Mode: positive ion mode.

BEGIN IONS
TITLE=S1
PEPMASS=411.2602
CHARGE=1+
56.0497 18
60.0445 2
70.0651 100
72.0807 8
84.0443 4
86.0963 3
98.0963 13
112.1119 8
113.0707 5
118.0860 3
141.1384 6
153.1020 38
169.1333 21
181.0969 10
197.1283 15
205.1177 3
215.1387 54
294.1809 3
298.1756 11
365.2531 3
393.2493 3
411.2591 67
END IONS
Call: C20H35N4O5+; most likely C20H34N4O5 as [M+H]+. No structure assigned. (p = 0.98). Eluted at 4.0 min.
Fragment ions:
  411.2591 C20H35N4O5+ precursor
  298.1756 C14H24N3O4+ (loss of C6H11NO)
  215.1387 C10H19N2O3+ (loss of C10H16N2O2)
  197.1283 C10H17N2O2+
  181.0969 C9H13N2O2+
  169.1333 C9H17N2O+
  153.1020 C8H13N2O+
  141.1384 C8H17N2+
  113.0707 C5H9N2O+
  112.1119 C7H14N+
  98.0963 C6H12N+
  72.0807 C4H10N+
  70.0651 C4H8N+
  56.0497 C3H6N+

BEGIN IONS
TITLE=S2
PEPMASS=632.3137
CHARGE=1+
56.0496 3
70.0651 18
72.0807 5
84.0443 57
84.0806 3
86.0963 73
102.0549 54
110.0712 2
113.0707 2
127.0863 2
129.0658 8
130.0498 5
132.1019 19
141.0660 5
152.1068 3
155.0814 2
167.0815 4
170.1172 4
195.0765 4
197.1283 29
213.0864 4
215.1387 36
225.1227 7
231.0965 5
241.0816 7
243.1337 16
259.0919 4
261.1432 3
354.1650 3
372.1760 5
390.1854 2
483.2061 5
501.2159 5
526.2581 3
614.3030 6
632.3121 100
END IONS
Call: C27H46N5O12+; most likely C27H45N5O12 as [M+H]+. No structure assigned. (p = 0.94). Eluted at 4.0 min.
Fragment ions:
  632.3121 C27H46N5O12+ precursor
  614.3030 C27H44N5O11+ (loss of H2O)
  372.1760 C16H26N3O7+
  259.0919 C10H15N2O6+
  243.1337 C11H19N2O4+
  241.0816 C10H13N2O5+
  231.0965 C9H15N2O5+
  225.1227 C11H17N2O3+
  215.1387 C10H19N2O3+
  213.0864 C9H13N2O4+
  197.1283 C10H17N2O2+
  195.0765 C9H11N2O3+
  170.1172 C9H16NO2+
  167.0815 C8H11N2O2+
  141.0660 C6H9N2O2+
  132.1019 C6H14NO2+
  130.0498 C5H8NO3+
  129.0658 C5H9N2O2+
  102.0549 C4H8NO2+
  86.0963 C5H12N+
  84.0443 C4H6NO+
  72.0807 C4H10N+
  70.0651 C4H8N+
  56.0496 C3H6N+

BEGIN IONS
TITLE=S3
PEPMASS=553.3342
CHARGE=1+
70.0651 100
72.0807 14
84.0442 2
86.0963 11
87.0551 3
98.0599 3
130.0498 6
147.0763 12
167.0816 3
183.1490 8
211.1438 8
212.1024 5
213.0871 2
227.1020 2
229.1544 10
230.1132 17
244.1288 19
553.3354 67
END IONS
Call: The ion is C26H45N6O7+. (p = 0.98). Eluted at 4.0 min.
Fragment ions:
  553.3354 C26H45N6O7+ precursor
  244.1288 C10H18N3O4+
  230.1132 C9H16N3O4+
  229.1544 C11H21N2O3+
  212.1024 C9H14N3O3+
  211.1438 C11H19N2O2+
  183.1490 C10H19N2O+
  147.0763 C5H11N2O3+
  130.0498 C5H8NO3+
  86.0963 C5H12N+
  72.0807 C4H10N+
  70.0651 C4H8N+

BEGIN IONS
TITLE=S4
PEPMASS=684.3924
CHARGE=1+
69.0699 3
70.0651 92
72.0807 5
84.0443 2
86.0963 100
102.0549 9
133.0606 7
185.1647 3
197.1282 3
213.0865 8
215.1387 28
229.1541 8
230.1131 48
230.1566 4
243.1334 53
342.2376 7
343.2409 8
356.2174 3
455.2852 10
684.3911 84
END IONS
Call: C31H54N7O10+; most likely C31H53N7O10 as [M+H]+. No structure assigned. (p = 0.97). Eluted at 4.1 min.
Fragment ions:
  684.3911 C31H54N7O10+ precursor
  343.2409 C26H31+
  342.2376 C17H32N3O4+
  243.1334 C11H19N2O4+
  230.1131 C9H16N3O4+
  229.1541 C11H21N2O3+
  215.1387 C10H19N2O3+
  213.0865 C9H13N2O4+
  133.0606 C4H9N2O3+
  102.0549 C4H8NO2+
  86.0963 C5H12N+
  72.0807 C4H10N+
  70.0651 C4H8N+

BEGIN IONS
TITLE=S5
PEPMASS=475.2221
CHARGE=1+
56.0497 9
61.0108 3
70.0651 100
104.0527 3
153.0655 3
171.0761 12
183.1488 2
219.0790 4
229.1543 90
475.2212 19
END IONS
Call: The ion is C20H35N4O7S+. (p = 1.00). Eluted at 4.1 min.
Fragment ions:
  475.2212 C20H35N4O7S+ precursor
  229.1543 C11H21N2O3+
  171.0761 C7H11N2O3+
  70.0651 C4H8N+
  56.0497 C3H6N+

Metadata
Organism: Pseudomonas aeruginosa
Acquired on: Q Exactive
Preparation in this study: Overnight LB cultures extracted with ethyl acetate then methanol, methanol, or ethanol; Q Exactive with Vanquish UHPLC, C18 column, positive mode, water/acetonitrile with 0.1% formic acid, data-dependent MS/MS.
Medium: Lysogeny Broth (LB)
Extract: ethanol
Material: culture
Strain: isolate VVP8
Health: cystic fibrosis clinical isolate
Title: P aeruginosa specialized metabolome
